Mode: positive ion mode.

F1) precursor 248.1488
60.081	20	C3H10N+ (loss of C8H12O5)
76.040	5	C2H6NO2+ (loss of C9H16O3)
80.948	86
84.960	5
85.029	100	C4H5O2+ (loss of C7H17NO3)
86.032	6
86.097	25	C5H12N+ (loss of C6H10O5)
87.045	6	C4H7O2+ (loss of C7H15NO3)
88.040	10	C3H6NO2+ (loss of C8H16O3)
98.097	4	C6H12N+ (loss of C5H10O5)
100.022	24
102.055	4	C4H8NO2+ (loss of C7H14O3)
103.039	12	C4H7O3+ (loss of C7H15NO2)
114.066	5
116.017	10
144.011	7
144.102	5	C7H14NO2+ (loss of C4H8O3)
146.027	21
162.022	8
186.022	10
187.045	5
189.075	16	C8H13O5+ (loss of C3H9N)
202.107	10	C9H16NO4+ (loss of C2H6O)
203.048	94
204.052	6
205.055	5
230.139	16	C11H20NO4+ (loss of H2O)
248.149	87	C11H22NO5+ precursor
What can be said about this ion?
Lipid: CAR 4:0;O (C11H21NO5, [M+H]+). Elutes at 0.3 min.

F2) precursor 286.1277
60.081	8	C3H10N+
80.948	6
82.945	7
85.029	100	C4H5O2+
108.147	5
125.023	48	C6H5O3+ (loss of C7H15NO3)
143.034	7	C6H7O4+ (loss of C7H13NO2)
144.102	9	C7H14NO2+ (loss of C6H6O4)
153.040	6	C4H9O6+ (loss of C9H11N)
186.911	6
209.044	58	C10H9O5+ (loss of C3H11NO)
227.055	17	C10H11O6+ (loss of C3H9N)
230.170	6
266.957	6
286.128	66	C13H20NO6+ precursor
Identity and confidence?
Ion formula C13H20NO6+; adduct and structure open. Elutes at 0.4 min.

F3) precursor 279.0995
56.050	10	C3H6N+
56.956	7
78.876	8
80.948	9
84.045	46	C4H6NO+ (loss of C6H13NO4S)
102.055	10	C4H8NO2+ (loss of C6H11NO3S)
104.053	56	C4H10NS+ (loss of C6H9NO5)
130.050	24	C5H8NO3+ (loss of C5H11NO2S)
133.032	66	C5H9O2S+ (loss of C5H10N2O3)
149.023	29
150.058	100	C5H12NO2S+ (loss of C5H7NO3)
164.920	21
210.049	19
211.053	10
219.056	95
220.060	12
Best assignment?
Formula C10H18N2O5S, ion [M+H]+. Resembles gamma-Glutamylmethionine (CSCCC(NC(=O)CCC(N)C(=O)O)C(=O)O) but not peak for peak; possibly an isomer. Compound class: Organic acids and derivatives / Carboxylic acids and derivatives. Elutes at 0.5 min.

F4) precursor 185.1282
55.935	2
84.960	3
98.060	7	C5H8NO+ (loss of C4H9NO)
100.076	7	C5H10NO+ (loss of C4H7NO)
105.935	1
114.956	1
116.972	1
117.980	2
119.975	1
123.945	1
125.107	28	C7H13N2+ (loss of C2H4O2)
126.091	100	C7H12NO+ (loss of C2H5NO)
127.095	9
128.951	1
143.118	13	C7H15N2O+ (loss of C2H2O)
144.121	1
163.940	2
167.118	1
185.128	21	C9H17N2O2+ precursor
Which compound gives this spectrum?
Ion formula C9H17N2O2+; adduct and structure open. Elutes at 0.7 min.

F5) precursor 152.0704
59.050	3
86.993	2
88.991	2
100.025	4
101.025	7
102.022	5
105.003	3
106.004	2
106.065	3
107.001	3
110.009	3
110.060	84	C6H8NO+ (loss of C2H2O)
111.044	3
111.064	4
111.968	3
112.007	2
120.032	2
125.002	2
125.071	2
126.055	2
127.102	2
128.019	10
129.020	7
130.017	13
134.060	2
136.039	6	C7H6NO2+ (loss of CH4)
148.027	2
152.070	100	C8H10NO2+ precursor
Which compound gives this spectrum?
Ion formula C8H10NO2+; adduct and structure open. Likely class: Phenols. May be an in-source fragment. Elutes at 0.7 min.

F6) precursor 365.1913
72.045	4
80.948	3
82.945	3
85.029	6	C4H5O2+
86.097	37	C5H12N+
87.100	3
90.977	5
107.995	2
110.097	2
128.107	100	C7H14NO+
129.110	7
132.066	6	C5H10NO3+
164.107	5	C10H14NO+
175.055	2
199.144	9	C10H19N2O2+ (loss of C5H10O6)
203.139	19	C9H19N2O3+ (loss of C6H10O5)
230.138	4	C11H20NO4+ (loss of C4H9NO4)
245.149	54	C11H21N2O4+ (loss of C4H8O4)
246.153	4
249.061	4	C9H13O8+ (loss of C6H16N2)
281.150	12	C14H21N2O4+ (loss of CH8O4)
282.152	4
325.022	3
Identity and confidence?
Ion C15H29N2O8+, likely [M+H]+ of C15H28N2O8; structure open. Elutes at 1.1 min.

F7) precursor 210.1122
59.050	7	C3H7O+ (loss of C8H9NO2)
64.930	4
72.081	5	C4H10N+ (loss of C7H6O3)
79.055	4
80.948	20
82.945	5
100.076	11	C5H10NO+ (loss of C6H6O2)
107.856	4
118.833	5
125.863	4
138.127	5	C9H16N+ (loss of C2O3)
139.122	5
140.106	8	C8H14NO+ (loss of C3H2O2)
149.059	4	C9H9O2+ (loss of C2H7NO)
151.039	13	C8H7O3+ (loss of C3H9N)
152.070	10	C8H10NO2+ (loss of C3H6O)
164.107	10	C10H14NO+ (loss of CH2O2)
166.086	5	C9H12NO2+ (loss of C2H4O)
168.089	4
168.102	9	C9H14NO2+ (loss of C2H2O)
182.117	17	C10H16NO2+ (loss of CO)
192.102	22	C11H14NO2+ (loss of H2O)
210.112	100	C11H16NO3+ precursor
What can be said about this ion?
Ion formula C11H16NO3+; adduct and structure open. Elutes at 2.1 min.

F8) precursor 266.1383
56.973	5
72.065	5
80.948	17
85.029	100	C4H5O2+ (loss of C10H15NO2)
105.034	10	C7H5O+ (loss of C7H15NO3)
197.998	6
207.065	19	C11H11O4+ (loss of C3H9N)
266.138	31	C14H20NO4+ precursor
Annotation?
Ion formula C14H20NO4+; adduct and structure open. Elutes at 2.2 min.

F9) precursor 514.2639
91.055	3
105.070	8	C8H9+
120.081	33
121.084	3
130.065	3
134.096	15
141.018	3
144.081	12
156.081	4
162.091	100	C10H12NO+
163.094	11
188.070	41	C11H10NO2+
189.074	5
205.097	26
206.100	5
227.143	3
239.178	4
247.108	4
257.190	17	C18H25O+
258.193	3
264.122	3
285.184	9	C19H25O2+
303.195	17	C19H27O3+
304.199	5
348.170	3
352.165	11
394.176	24
395.179	6
Best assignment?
Ion formula C25H40NO10+; adduct and structure open. Elutes at 3.2 min.

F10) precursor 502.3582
59.050	53	C3H7O+
68.893	5
70.973	5
87.044	13	C4H7O2+
89.060	100	C4H9O2+
89.960	6
90.064	5
90.977	8
103.076	28	C5H11O2+
133.086	18	C6H13O3+
147.101	27	C7H15O3+
161.117	9	C8H17O3+
167.915	6
183.042	5
205.143	10	C10H21O4+
223.132	5	C13H19O3+
239.903	6
333.224	5
343.257	5
343.982	6
394.346	6
414.266	7
456.404	6
What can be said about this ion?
Ion C23H52NO10+, likely [M+NH4]+ of C23H48O10; structure open. Likely class: Organooxygen compounds. Elutes at 3.3 min.
Chance of each structure for C23H48O10 [M+NH4]+: CCCCOCCOCCOCCOCCOCCOCCOCCOCCOCCOC (20%); other (80%)

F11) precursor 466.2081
84.081	1
87.044	2
140.049	1
153.070	4
168.102	1
178.078	5
180.081	22	C13H10N+
181.084	3
190.065	22	C14H8N+
191.068	3
192.068	3
196.075	1
206.084	13	C14H10N2+•
207.091	98	C14H11N2+
208.095	16
226.086	2
235.097	100	C14H11N4+
236.101	17
275.117	1
303.112	3
306.171	15	C18H20N5+ (loss of C6H8O5)
307.174	3
321.123	5	C19H17N2O3+ (loss of C5H11N3O2)
322.126	1
352.176	4	C19H22N5O2+ (loss of C5H6O3)
392.195	1
448.198	1
Identity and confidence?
Ion C24H28N5O5+, likely [M+H]+ of C24H27N5O5; structure open. Likely class: Carboxylic acids and derivatives. Elutes at 3.7 min.
Chance of each structure for C24H27N5O5 [M+H]+: CC(C)C(C(=O)O)N(Cc1ccc(-c2ccccc2-c2nn[nH]n2)cc1)C(=O)CCCC(=O)O (in silico) (22%); other (78%)

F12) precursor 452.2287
55.055	1
72.082	2	C4H10N+ valine immonium
84.081	3	C5H10N+
101.060	1	C5H9O2+
118.086	1	C5H12NO2+
153.070	3
154.122	3	C9H16NO+
178.077	10
179.085	15	C14H11+
180.081	14	C13H10N+
180.089	3
181.084	2
190.065	17	C14H8N+
191.068	2
192.068	2
200.128	5	C10H18NO3+
206.084	8
207.092	100	C14H11N2+
208.095	16
235.098	72	C14H11N4+ from *Cc1ccc(-c2ccccc2-c2nn[nH]n2)cc1
236.101	11
289.133	2
306.171	4	C18H20N5+ (loss of C6H10O4)
352.176	5	C19H22N5O2+ (loss of C5H8O2)
434.218	3	C24H28N5O3+ (loss of H2O)
435.220	1
Annotation?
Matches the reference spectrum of Valeryl-4-hydroxyvalsartan. Formula C24H29N5O4, ion [M+H]+, structure C(c1ccc(-c2ccccc2-c2nn[nH]n2)cc1)N(C(=O)CCC(C)O)C(C(=O)O)C(C)C. Elutes at 3.7 min.

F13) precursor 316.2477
55.977	2
60.081	12	C3H10N+
71.086	3
80.948	6
82.986	2
85.029	100	C4H5O2+
86.032	4
90.977	6
91.104	3
95.086	4
132.870	3
155.143	6	C10H19O+ (loss of C7H15NO3)
233.112	6
250.178	5
257.174	6	C14H25O4+ (loss of C3H9N)
316.248	43	C17H34NO4+ precursor
What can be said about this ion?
Ion formula C17H34NO4+; adduct and structure open. Likely class: Fatty Acyls. Elutes at 4.1 min.

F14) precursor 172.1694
55.055	2
57.071	1
60.045	2
67.055	2
71.086	2
72.045	3
72.081	6	C4H10N+ (loss of C6H12O)
74.061	2
86.097	5	C5H12N+ (loss of C5H10O)
88.076	5	C4H10NO+ (loss of C6H12)
89.071	6
90.904	3
100.112	100	C6H14N+ (loss of C4H8O)
101.116	11
102.092	4	C5H12NO+ (loss of C5H10)
107.951	2
109.101	2
113.107	5
128.143	17	C8H18N+ (loss of C2H4O)
129.147	2
130.966	3
131.930	3
142.146	12
143.150	2
148.977	5
149.940	9
150.014	3
172.169	36	C10H22NO+ precursor
Annotation?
Ion C10H22NO+, likely [M+H]+ of C10H21NO; structure open. Elutes at 4.4 min.

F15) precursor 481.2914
80.948	4
90.977	8
178.078	3
179.086	3
180.081	13	C13H10N+
190.065	15	C14H8N+
191.068	3
194.096	7	C14H12N+
206.084	10
207.091	84	C14H11N2+
208.095	19
209.108	3
210.091	12	C14H12NO+
235.097	100	C14H11N4+
236.101	15
263.174	3
291.149	81	C19H19N2O+ (loss of C7H18N4O2)
292.152	20
306.171	45	C18H20N5+ (loss of C8H17NO3)
307.174	10
352.177	10	C19H22N5O2+ (loss of C7H15NO)
362.222	13	C23H28N3O+ (loss of C3H9N3O2)
363.226	3
405.712	3
418.223	6	C24H28N5O2+ (loss of C2H9NO)
424.181	15
425.185	4
453.195	5
Annotation?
Ion C26H37N6O3+, likely [M+NH4]+ of C26H33N5O3; structure open. Likely class: Carboxylic acids and derivatives. Elutes at 4.5 min.
Chance of each structure for C26H33N5O3 [M+NH4]+: CCCCC(=O)N(Cc1ccc(-c2ccccc2-c2nn[nH]n2)cc1)C(C(=O)OCC)C(C)C (48%); CCCCC(=O)N(Cc1ccc(-c2ccccc2-c2nn[nH]n2)cc1)C(CCC)C(=O)OCC (3%); other (49%)

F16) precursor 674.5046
55.055	16	C4H7+
57.071	18	C4H9+
59.050	100	C3H7O+
61.997	4
69.070	6	C5H9+
83.086	5	C6H11+
87.045	4	C4H7O2+
87.081	8	C5H11O+
89.060	50	C4H9O2+
90.977	4
101.096	15	C6H13O+
103.076	30	C5H11O2+
104.079	4
115.112	12	C7H15O+
131.107	6	C7H15O2+
133.086	4	C6H13O3+
145.122	13	C8H17O2+
159.138	44	C9H19O2+
175.132	4	C9H19O3+
203.164	8	C11H23O3+
207.804	4
217.179	7	C12H25O3+
248.175	4
488.093	5
609.168	6
Annotation?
Ion C33H72NO12+, likely [M+NH4]+ of C33H68O12; structure open. Likely class: Organooxygen compounds. Elutes at 5.0 min.

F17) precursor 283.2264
57.071	7	C4H9+
60.045	9
67.055	12	C5H7+
69.070	18	C5H9+
80.948	97
81.070	29	C6H9+
83.086	23	C6H11+
90.977	23
93.070	15	C7H9+ (loss of C10H22O3)
95.086	50	C7H11+ (loss of C10H20O3)
97.065	15	C6H9O+ (loss of C11H22O2)
97.102	15	C7H13+ (loss of C10H18O3)
107.086	20	C8H11+ (loss of C9H20O3)
109.101	21	C8H13+ (loss of C9H18O3)
111.081	11	C7H11O+ (loss of C10H20O2)
121.101	31	C9H13+ (loss of C8H18O3)
123.117	10	C9H15+ (loss of C8H16O3)
125.096	7	C8H13O+ (loss of C9H18O2)
133.101	10	C10H13+ (loss of C7H18O3)
135.117	22	C10H15+ (loss of C7H16O3)
147.117	14	C11H15+ (loss of C6H16O3)
173.132	7
229.195	18	C17H25+ (loss of 3 H2O)
240.268	12
247.206	17	C17H27O+ (loss of 2 H2O)
265.216	100	C17H29O2+ (loss of H2O)
266.220	24
283.226	14	C17H31O3+ precursor
Identity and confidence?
Ion formula C17H31O3+; adduct and structure open. Elutes at 5.4 min.

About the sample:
Source: Homo sapiens
Acquired on: Q Exactive
Material: blood plasma
Dataset: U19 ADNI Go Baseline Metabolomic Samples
